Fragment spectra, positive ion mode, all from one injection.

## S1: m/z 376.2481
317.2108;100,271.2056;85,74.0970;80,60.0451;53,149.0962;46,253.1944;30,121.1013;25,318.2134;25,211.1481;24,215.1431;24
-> The ion is C22H34NO4+. RT 6.4 min.
Peaks:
m/z 317.2108 C20H29O3+ loss of C2H5NO
m/z 271.2056 C19H27O+
m/z 215.1431 C15H19O+
m/z 211.1481 C16H19+
m/z 149.0962 C10H13O+
m/z 74.0970 C4H12N+
m/z 60.0451 C2H6NO+

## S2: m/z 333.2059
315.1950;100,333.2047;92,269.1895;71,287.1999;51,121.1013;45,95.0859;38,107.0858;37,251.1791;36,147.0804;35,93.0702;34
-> C20H29O4+; most likely C20H28O4 as [M+H]+. No structure assigned. RT 6.5 min.
Peaks:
m/z 333.2047 C20H29O4+ (precursor)
m/z 315.1950 C20H27O3+ loss of H2O
m/z 287.1999 C19H27O2+ loss of CH2O2
m/z 269.1895 C19H25O+ loss of CH2O2 + H2O
m/z 251.1791 C19H23+ loss of CH6O4
m/z 147.0804 C10H11O+
m/z 107.0858 C8H11+
m/z 95.0859 C7H11+
m/z 93.0702 C7H9+

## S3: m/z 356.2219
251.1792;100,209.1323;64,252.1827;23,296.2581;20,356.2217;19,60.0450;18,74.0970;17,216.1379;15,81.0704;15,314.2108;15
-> The ion is C22H30NO3+. RT 6.5 min.
Peaks:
m/z 356.2217 C22H30NO3+ (precursor)
m/z 251.1792 C19H23+
m/z 216.1379 C14H18NO+
m/z 209.1323 C16H17+
m/z 81.0704 C6H9+
m/z 74.0970 C4H12N+
m/z 60.0450 C2H6NO+

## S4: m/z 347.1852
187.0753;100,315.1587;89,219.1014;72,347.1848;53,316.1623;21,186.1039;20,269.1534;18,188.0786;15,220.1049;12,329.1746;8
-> C20H27O5+; most likely C20H26O5 as [M+H]+. No structure assigned. RT 6.5 min.
Peaks:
m/z 347.1848 C20H27O5+ (precursor)
m/z 329.1746 C20H25O4+ loss of H2O
m/z 315.1587 C19H23O4+ loss of CH4O
m/z 269.1534 C18H21O2+ loss of C2H6O3
m/z 219.1014 C13H15O3+
m/z 187.0753 C12H11O2+
m/z 186.1039 C13H14O+•
Structure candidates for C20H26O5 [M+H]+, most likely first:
COC(=O)C1(C)CCCC2(C)c3cc(OC)c(C(=O)O)cc3CCC12 (0.16)
COC(=O)c1cc(O)cc2c1CCC1C(C)(C(=O)OC)CCCC21C (0.08)
COC(=O)c1cc2c(cc1O)C1(C)CCCC(C)(C(=O)OC)C1CC2 (0.07)
COC(=O)c1cc2c(cc1OC)C1CCCC(C)(C(=O)OC)C1CC2 (0.05)
not listed (0.64)

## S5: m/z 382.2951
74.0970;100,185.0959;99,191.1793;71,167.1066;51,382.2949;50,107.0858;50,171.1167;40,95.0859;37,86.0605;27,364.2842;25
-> The ion is C22H40NO4+. RT 6.5 min.
Peaks:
m/z 382.2949 C22H40NO4+ (precursor)
m/z 364.2842 C22H38NO3+ loss of H2O
m/z 191.1793 C14H23+
m/z 185.0959 C13H13O+
m/z 167.1066 C10H15O2+
m/z 107.0858 C8H11+
m/z 95.0859 C7H11+
m/z 86.0605 C4H8NO+
m/z 74.0970 C4H12N+

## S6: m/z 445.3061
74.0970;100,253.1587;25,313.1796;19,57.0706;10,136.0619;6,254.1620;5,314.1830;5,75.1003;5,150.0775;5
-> No annotation. RT 6.5 min.

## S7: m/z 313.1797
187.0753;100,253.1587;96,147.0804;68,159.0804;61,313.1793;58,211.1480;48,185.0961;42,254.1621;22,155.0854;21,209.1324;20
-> The ion is C20H25O3+. RT 6.5 min.
Peaks:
m/z 313.1793 C20H25O3+ (precursor)
m/z 253.1587 C18H21O+ loss of C2H4O2
m/z 211.1480 C16H19+
m/z 209.1324 C16H17+
m/z 187.0753 C12H11O2+
m/z 185.0961 C13H13O+
m/z 159.0804 C11H11O+
m/z 155.0854 C12H11+
m/z 147.0804 C10H11O+

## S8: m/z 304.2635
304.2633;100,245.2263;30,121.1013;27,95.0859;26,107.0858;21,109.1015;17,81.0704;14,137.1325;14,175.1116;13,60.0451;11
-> The ion is C20H34NO+. RT 6.5 min.
Peaks:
m/z 304.2633 C20H34NO+ (precursor)
m/z 245.2263 C18H29+ loss of C2H5NO
m/z 175.1116 C12H15O+
m/z 137.1325 C10H17+
m/z 109.1015 C8H13+
m/z 107.0858 C8H11+
m/z 95.0859 C7H11+
m/z 81.0704 C6H9+
m/z 60.0451 C2H6NO+

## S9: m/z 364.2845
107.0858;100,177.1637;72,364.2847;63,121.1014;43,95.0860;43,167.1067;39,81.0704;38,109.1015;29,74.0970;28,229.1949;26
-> The ion is C22H38NO3+. RT 6.5 min.
Peaks:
m/z 364.2847 C22H38NO3+ (precursor)
m/z 229.1949 C17H25+
m/z 177.1637 C13H21+
m/z 167.1067 C10H15O2+
m/z 109.1015 C8H13+
m/z 107.0858 C8H11+
m/z 95.0860 C7H11+
m/z 81.0704 C6H9+
m/z 74.0970 C4H12N+

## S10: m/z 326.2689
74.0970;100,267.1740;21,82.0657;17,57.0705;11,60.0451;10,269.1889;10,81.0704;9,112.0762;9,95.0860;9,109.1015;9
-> The ion is C19H36NO3+. RT 6.5 min.
Peaks:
m/z 112.0762 C6H10NO+
m/z 109.1015 C8H13+
m/z 95.0860 C7H11+
m/z 82.0657 C5H8N+
m/z 81.0704 C6H9+
m/z 74.0970 C4H12N+
m/z 60.0451 C2H6NO+
m/z 57.0705 C4H9+

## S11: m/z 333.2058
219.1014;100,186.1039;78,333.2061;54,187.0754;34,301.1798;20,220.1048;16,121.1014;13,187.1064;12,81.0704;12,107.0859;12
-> The ion is C20H29O4+. RT 6.6 min.
Peaks:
m/z 333.2061 C20H29O4+ (precursor)
m/z 301.1798 C19H25O3+ loss of CH4O
m/z 219.1014 C13H15O3+
m/z 187.0754 C12H11O2+
m/z 186.1039 C13H14O+•
m/z 107.0859 C8H11+
m/z 81.0704 C6H9+

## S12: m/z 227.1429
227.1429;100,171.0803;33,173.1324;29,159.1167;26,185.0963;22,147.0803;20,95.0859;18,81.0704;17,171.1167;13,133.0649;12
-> Tentative composition C16H19O+. RT 6.6 min.
Peaks:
m/z 227.1429 C16H19O+ (precursor)
m/z 185.0963 C13H13O+ loss of C3H6
m/z 171.0803 C12H11O+ loss of C4H8
m/z 147.0803 C10H11O+ loss of C6H8
m/z 133.0649 C9H9O+ loss of C7H10
m/z 95.0859 C7H11+
m/z 81.0704 C6H9+

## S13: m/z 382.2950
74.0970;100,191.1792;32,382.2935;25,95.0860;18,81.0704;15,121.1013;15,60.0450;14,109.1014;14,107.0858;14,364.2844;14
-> The ion is C22H40NO4+. RT 6.6 min.
Peaks:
m/z 382.2935 C22H40NO4+ (precursor)
m/z 364.2844 C22H38NO3+ loss of H2O
m/z 191.1792 C14H23+
m/z 109.1014 C8H13+
m/z 107.0858 C8H11+
m/z 95.0860 C7H11+
m/z 81.0704 C6H9+
m/z 74.0970 C4H12N+
m/z 60.0450 C2H6NO+

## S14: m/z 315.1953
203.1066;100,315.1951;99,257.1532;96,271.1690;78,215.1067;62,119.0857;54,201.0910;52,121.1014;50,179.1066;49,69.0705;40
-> The ion is C20H27O3+. RT 6.6 min.
Peaks:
m/z 315.1951 C20H27O3+ (precursor)
m/z 271.1690 C18H23O2+ loss of C2H4O
m/z 257.1532 C17H21O2+ loss of C3H6O
m/z 215.1067 C14H15O2+
m/z 203.1066 C13H15O2+
m/z 201.0910 C13H13O2+
m/z 179.1066 C11H15O2+
m/z 119.0857 C9H11+
m/z 69.0705 C5H9+

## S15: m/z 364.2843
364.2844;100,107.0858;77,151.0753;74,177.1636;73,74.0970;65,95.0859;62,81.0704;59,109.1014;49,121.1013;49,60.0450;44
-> The ion is C22H38NO3+. RT 6.6 min.
Peaks:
m/z 364.2844 C22H38NO3+ (precursor)
m/z 177.1636 C13H21+
m/z 151.0753 C9H11O2+
m/z 109.1014 C8H13+
m/z 107.0858 C8H11+
m/z 95.0859 C7H11+
m/z 81.0704 C6H9+
m/z 74.0970 C4H12N+
m/z 60.0450 C2H6NO+

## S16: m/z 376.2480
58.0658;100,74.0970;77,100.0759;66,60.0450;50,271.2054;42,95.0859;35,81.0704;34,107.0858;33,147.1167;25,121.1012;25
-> The ion is C22H34NO4+. Class: Prenol lipids. RT 6.6 min.
Peaks:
m/z 271.2054 C19H27O+
m/z 107.0858 C8H11+
m/z 100.0759 C5H10NO+
m/z 95.0859 C7H11+
m/z 81.0704 C6H9+
m/z 74.0970 C4H12N+
m/z 60.0450 C2H6NO+
m/z 58.0658 C3H8N+

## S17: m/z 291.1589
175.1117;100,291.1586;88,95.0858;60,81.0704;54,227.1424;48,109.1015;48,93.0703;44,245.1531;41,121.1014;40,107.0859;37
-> The ion is C17H23O4+. RT 6.6 min.
Peaks:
m/z 291.1586 C17H23O4+ (precursor)
m/z 245.1531 C16H21O2+ loss of CH2O2
m/z 227.1424 C16H19O+ loss of CH2O2 + H2O
m/z 175.1117 C12H15O+
m/z 109.1015 C8H13+
m/z 107.0859 C8H11+
m/z 95.0858 C7H11+
m/z 93.0703 C7H9+
m/z 81.0704 C6H9+

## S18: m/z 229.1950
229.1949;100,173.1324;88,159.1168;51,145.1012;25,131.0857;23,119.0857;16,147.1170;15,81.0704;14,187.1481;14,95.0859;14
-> The ion is C17H25+. RT 6.6 min.
Peaks:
m/z 229.1949 C17H25+ (precursor)
m/z 187.1481 C14H19+ loss of C3H6
m/z 119.0857 C9H11+
m/z 95.0859 C7H11+
m/z 81.0704 C6H9+

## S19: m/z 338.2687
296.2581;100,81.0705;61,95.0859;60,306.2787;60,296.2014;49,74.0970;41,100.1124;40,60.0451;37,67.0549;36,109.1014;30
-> The ion is C20H36NO3+. RT 6.7 min.
Peaks:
m/z 296.2581 C18H34NO2+ loss of C2H2O
m/z 109.1014 C8H13+
m/z 100.1124 C6H14N+
m/z 95.0859 C7H11+
m/z 81.0705 C6H9+
m/z 74.0970 C4H12N+
m/z 67.0549 C5H7+
m/z 60.0451 C2H6NO+

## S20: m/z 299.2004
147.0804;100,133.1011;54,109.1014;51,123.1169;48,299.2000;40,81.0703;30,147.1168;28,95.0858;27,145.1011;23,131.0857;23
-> The ion is C20H27O2+. RT 6.7 min.
Peaks:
m/z 299.2000 C20H27O2+ (precursor)
m/z 147.0804 C10H11O+
m/z 109.1014 C8H13+
m/z 95.0858 C7H11+
m/z 81.0703 C6H9+

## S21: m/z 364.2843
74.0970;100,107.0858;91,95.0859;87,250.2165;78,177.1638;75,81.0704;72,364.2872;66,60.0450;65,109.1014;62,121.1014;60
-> The ion is C22H38NO3+. RT 6.7 min.
Peaks:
m/z 364.2872 C22H38NO3+ (precursor)
m/z 250.2165 C16H28NO+
m/z 177.1638 C13H21+
m/z 109.1014 C8H13+
m/z 107.0858 C8H11+
m/z 95.0859 C7H11+
m/z 81.0704 C6H9+
m/z 74.0970 C4H12N+
m/z 60.0450 C2H6NO+

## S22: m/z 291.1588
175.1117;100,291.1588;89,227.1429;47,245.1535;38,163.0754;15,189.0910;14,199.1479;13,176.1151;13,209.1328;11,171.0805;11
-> The ion is C17H23O4+. RT 6.7 min.
Peaks:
m/z 291.1588 C17H23O4+ (precursor)
m/z 245.1535 C16H21O2+ loss of CH2O2
m/z 227.1429 C16H19O+ loss of CH2O2 + H2O
m/z 209.1328 C16H17+ loss of CH6O4
m/z 199.1479 C15H19+ loss of C2H4O4
m/z 189.0910 C12H13O2+
m/z 175.1117 C12H15O+
m/z 171.0805 C12H11O+
m/z 163.0754 C10H11O2+

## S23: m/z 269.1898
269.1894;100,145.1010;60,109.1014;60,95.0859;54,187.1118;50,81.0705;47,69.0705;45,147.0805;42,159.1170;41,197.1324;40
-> The ion is C19H25O+. RT 6.8 min.
Peaks:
m/z 269.1894 C19H25O+ (precursor)
m/z 197.1324 C15H17+ loss of C4H8O
m/z 187.1118 C13H15O+ loss of C6H10
m/z 147.0805 C10H11O+
m/z 109.1014 C8H13+
m/z 95.0859 C7H11+
m/z 81.0705 C6H9+
m/z 69.0705 C5H9+

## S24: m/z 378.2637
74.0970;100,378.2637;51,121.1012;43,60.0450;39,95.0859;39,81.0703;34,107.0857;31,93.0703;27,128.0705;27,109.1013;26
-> The ion is C22H36NO4+. RT 6.8 min.
Peaks:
m/z 378.2637 C22H36NO4+ (precursor)
m/z 128.0705 C6H10NO2+
m/z 109.1013 C8H13+
m/z 107.0857 C8H11+
m/z 95.0859 C7H11+
m/z 93.0703 C7H9+
m/z 81.0703 C6H9+
m/z 74.0970 C4H12N+
m/z 60.0450 C2H6NO+

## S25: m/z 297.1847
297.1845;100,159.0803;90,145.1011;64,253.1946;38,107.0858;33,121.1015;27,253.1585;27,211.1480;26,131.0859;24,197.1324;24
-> The ion is C20H25O2+. RT 6.8 min.
Peaks:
m/z 297.1845 C20H25O2+ (precursor)
m/z 253.1946 C19H25+ loss of CO2
m/z 253.1585 C18H21O+ loss of C2H4O
m/z 211.1480 C16H19+ loss of C4H6O2
m/z 197.1324 C15H17+
m/z 159.0803 C11H11O+
m/z 107.0858 C8H11+

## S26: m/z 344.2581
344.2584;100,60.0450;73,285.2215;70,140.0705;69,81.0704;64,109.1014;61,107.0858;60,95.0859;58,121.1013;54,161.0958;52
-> The ion is C22H34NO2+. RT 6.8 min.
Peaks:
m/z 344.2584 C22H34NO2+ (precursor)
m/z 285.2215 C20H29O+ loss of C2H5NO
m/z 161.0958 C11H13O+
m/z 140.0705 C7H10NO2+
m/z 109.1014 C8H13+
m/z 107.0858 C8H11+
m/z 95.0859 C7H11+
m/z 81.0704 C6H9+
m/z 60.0450 C2H6NO+

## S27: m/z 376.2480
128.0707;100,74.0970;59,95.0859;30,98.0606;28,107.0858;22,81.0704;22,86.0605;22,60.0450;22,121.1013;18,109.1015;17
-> The ion is C22H34NO4+. RT 6.8 min.
Peaks:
m/z 109.1015 C8H13+
m/z 107.0858 C8H11+
m/z 95.0859 C7H11+
m/z 81.0704 C6H9+

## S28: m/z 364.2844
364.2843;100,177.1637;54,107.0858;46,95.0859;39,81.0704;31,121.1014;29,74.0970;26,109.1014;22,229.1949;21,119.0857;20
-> The ion is C22H38NO3+. RT 6.8 min.
Peaks:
m/z 364.2843 C22H38NO3+ (precursor)
m/z 229.1949 C17H25+
m/z 177.1637 C13H21+
m/z 119.0857 C9H11+
m/z 109.1014 C8H13+
m/z 107.0858 C8H11+
m/z 95.0859 C7H11+
m/z 81.0704 C6H9+
m/z 74.0970 C4H12N+

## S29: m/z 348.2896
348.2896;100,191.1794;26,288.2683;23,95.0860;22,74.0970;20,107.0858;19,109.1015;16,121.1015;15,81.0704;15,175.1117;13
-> The ion is C22H38NO2+. RT 6.8 min.
Peaks:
m/z 348.2896 C22H38NO2+ (precursor)
m/z 288.2683 C20H34N+ loss of C2H4O2
m/z 191.1794 C14H23+
m/z 175.1117 C12H15O+
m/z 109.1015 C8H13+
m/z 107.0858 C8H11+
m/z 95.0860 C7H11+
m/z 81.0704 C6H9+
m/z 74.0970 C4H12N+

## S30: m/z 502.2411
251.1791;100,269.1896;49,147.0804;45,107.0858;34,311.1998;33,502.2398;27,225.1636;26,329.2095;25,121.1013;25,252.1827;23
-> Level 4: C26H30F3N5O2 | [M+H]+. RT 6.8 min.
Peaks:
m/z 502.2398 C26H31F3N5O2+ (precursor)
m/z 269.1896 C19H25O+
m/z 251.1791 C19H23+
m/z 225.1636 C17H21+
m/z 147.0804 C10H11O+
m/z 107.0858 C8H11+

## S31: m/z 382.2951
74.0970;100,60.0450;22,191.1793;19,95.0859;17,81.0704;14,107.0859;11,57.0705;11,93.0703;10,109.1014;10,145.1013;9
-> The ion is C22H40NO4+. RT 6.9 min.
Peaks:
m/z 191.1793 C14H23+
m/z 109.1014 C8H13+
m/z 107.0859 C8H11+
m/z 95.0859 C7H11+
m/z 93.0703 C7H9+
m/z 81.0704 C6H9+
m/z 74.0970 C4H12N+
m/z 60.0450 C2H6NO+
m/z 57.0705 C4H9+

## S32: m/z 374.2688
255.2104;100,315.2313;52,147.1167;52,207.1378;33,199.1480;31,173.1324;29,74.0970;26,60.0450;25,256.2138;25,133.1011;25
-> C23H36NO3+; most likely C23H35NO3 as [M+H]+. No structure assigned. RT 6.9 min.
Peaks:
m/z 315.2313 C21H31O2+ loss of C2H5NO
m/z 255.2104 C19H27+
m/z 207.1378 C13H19O2+
m/z 199.1480 C15H19+
m/z 74.0970 C4H12N+
m/z 60.0450 C2H6NO+

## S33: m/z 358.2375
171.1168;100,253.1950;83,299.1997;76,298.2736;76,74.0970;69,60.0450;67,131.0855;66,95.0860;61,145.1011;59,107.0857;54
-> The ion is C22H32NO3+. RT 6.9 min.
Peaks:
m/z 253.1950 C19H25+
m/z 107.0857 C8H11+
m/z 95.0860 C7H11+
m/z 74.0970 C4H12N+
m/z 60.0450 C2H6NO+

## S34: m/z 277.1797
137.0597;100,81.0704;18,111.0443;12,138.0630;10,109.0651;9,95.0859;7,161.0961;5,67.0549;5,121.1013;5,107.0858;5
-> The ion is C17H25O3+. RT 6.9 min.
Peaks:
m/z 161.0961 C11H13O+
m/z 137.0597 C8H9O2+
m/z 111.0443 C6H7O2+
m/z 109.0651 C7H9O+
m/z 107.0858 C8H11+
m/z 95.0859 C7H11+
m/z 81.0704 C6H9+
m/z 67.0549 C5H7+

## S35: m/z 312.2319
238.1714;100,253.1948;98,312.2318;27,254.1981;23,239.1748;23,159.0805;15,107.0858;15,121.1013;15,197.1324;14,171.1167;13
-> The ion is C21H30NO+. May be an in-source fragment. RT 6.9 min.
Peaks:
m/z 312.2318 C21H30NO+ (precursor)
m/z 253.1948 C19H25+ loss of C2H5NO
m/z 238.1714 C18H22+•
m/z 197.1324 C15H17+
m/z 159.0805 C11H11O+
m/z 107.0858 C8H11+

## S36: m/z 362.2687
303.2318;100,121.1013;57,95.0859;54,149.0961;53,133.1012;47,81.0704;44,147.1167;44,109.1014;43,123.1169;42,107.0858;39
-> The ion is C22H36NO3+. RT 6.9 min.
Peaks:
m/z 303.2318 C20H31O2+ loss of C2H5NO
m/z 149.0961 C10H13O+
m/z 109.1014 C8H13+
m/z 107.0858 C8H11+
m/z 95.0859 C7H11+
m/z 81.0704 C6H9+

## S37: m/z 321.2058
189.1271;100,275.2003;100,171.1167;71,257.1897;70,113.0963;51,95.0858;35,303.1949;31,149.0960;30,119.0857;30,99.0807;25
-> C19H29O4+; most likely C19H28O4 as [M+H]+. No structure assigned. RT 7.0 min.
Peaks:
m/z 303.1949 C19H27O3+ loss of H2O
m/z 275.2003 C18H27O2+ loss of CH2O2
m/z 257.1897 C18H25O+ loss of CH2O2 + H2O
m/z 189.1271 C13H17O+
m/z 149.0960 C10H13O+
m/z 119.0857 C9H11+
m/z 113.0963 C7H13O+
m/z 99.0807 C6H11O+
m/z 95.0858 C7H11+

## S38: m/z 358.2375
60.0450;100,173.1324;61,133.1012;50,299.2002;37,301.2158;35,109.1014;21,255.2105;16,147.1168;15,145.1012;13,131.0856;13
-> The ion is C22H32NO3+. Class: Prenol lipids. RT 7.0 min.
Peaks:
m/z 301.2158 C20H29O2+ loss of C2H3NO
m/z 299.2002 C20H27O2+ loss of C2H5NO
m/z 255.2105 C19H27+
m/z 109.1014 C8H13+
m/z 60.0450 C2H6NO+

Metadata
Source given for the study: environmental samples
MS platform: Q Exactive HF
Study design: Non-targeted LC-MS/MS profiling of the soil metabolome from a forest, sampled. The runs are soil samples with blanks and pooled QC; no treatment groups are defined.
Preparation in this study: Soil extracts analysed by LC-MS/MS on a Q Exactive HF in positive mode.
Material: forest soil
Method: positive mode LC-MS/MS, Q Exactive HF
Setting: forest
Dataset: Tuebingen Forest Soil Meta-Metabolome
